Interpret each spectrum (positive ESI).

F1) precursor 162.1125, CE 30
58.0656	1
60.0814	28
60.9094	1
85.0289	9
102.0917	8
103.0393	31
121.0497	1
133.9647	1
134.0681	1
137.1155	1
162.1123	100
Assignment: The ion is C7H16NO3+.

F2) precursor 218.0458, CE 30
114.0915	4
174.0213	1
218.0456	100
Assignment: [M+Na]+ of C6H13NO4S: MES, O=S(=O)(O)CCN1CCOCC1. Class: Oxazinanes. This ion alone may not settle the call.

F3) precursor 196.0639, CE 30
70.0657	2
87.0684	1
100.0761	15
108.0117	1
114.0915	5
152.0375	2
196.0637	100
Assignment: C6H13NO4S, seen as [M+H]+. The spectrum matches MES, O=S(=O)(O)CCN1CCOCC1 (MSI level 2). (Organoheterocyclic compounds / Oxazinanes).

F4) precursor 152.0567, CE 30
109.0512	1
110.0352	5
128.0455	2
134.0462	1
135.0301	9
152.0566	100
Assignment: Level 2: guanine | C5H5N5O | [M+H]+ | Nc1nc(=O)c2[nH]cnc2[nH]1.

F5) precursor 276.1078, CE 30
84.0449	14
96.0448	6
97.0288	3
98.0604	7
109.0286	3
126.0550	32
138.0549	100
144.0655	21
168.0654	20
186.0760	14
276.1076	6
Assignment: The ion is C11H18NO7+.

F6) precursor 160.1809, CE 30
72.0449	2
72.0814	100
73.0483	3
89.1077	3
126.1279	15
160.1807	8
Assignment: The ion is C8H22N3+. Class: Organonitrogen compounds.

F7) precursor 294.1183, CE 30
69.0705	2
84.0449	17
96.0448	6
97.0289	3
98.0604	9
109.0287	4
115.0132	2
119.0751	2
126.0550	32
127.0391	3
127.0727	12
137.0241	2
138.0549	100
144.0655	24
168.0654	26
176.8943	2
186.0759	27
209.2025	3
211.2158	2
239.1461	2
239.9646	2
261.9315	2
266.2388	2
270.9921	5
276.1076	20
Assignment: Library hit: N-Acetylmuramic Acid; C11H19NO8; [M+H]+; CC(O)=NC1C(O)OC(CO)C(O)C1OC(C)C(=O)O. Class: Organooxygen compounds.

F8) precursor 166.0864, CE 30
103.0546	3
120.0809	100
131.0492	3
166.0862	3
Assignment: Putatively Phenylalanine (C9H11NO2, [M+H]+): NC(Cc1ccccc1)C(=O)O.

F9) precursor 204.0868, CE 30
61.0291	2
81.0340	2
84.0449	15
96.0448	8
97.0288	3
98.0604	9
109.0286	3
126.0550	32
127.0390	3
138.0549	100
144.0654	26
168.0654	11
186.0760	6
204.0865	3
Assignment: Level 2: N-acetylglucosamine | C8H15NO6 | [M+H-H2O]+ | OC1C(CO)OC(O)C(NC(C)=O)C1O Alternative with the same formula: N-Acetyl-D-Mannosamine (CC(=O)NC(C=O)C(O)C(O)C(O)CO).

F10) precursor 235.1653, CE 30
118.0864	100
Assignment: The ion is C10H23N2O4+. This ion alone may not settle the call.

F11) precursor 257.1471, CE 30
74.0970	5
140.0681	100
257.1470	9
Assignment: The ion is C10H22N2NaO4+. Class: Carboxylic acids and derivatives.

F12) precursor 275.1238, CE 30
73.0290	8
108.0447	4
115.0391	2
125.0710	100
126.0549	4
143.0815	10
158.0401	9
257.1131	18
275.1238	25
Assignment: C11H19N2O6+; most likely C11H18N2O6 as [M+H]+. No structure assigned.
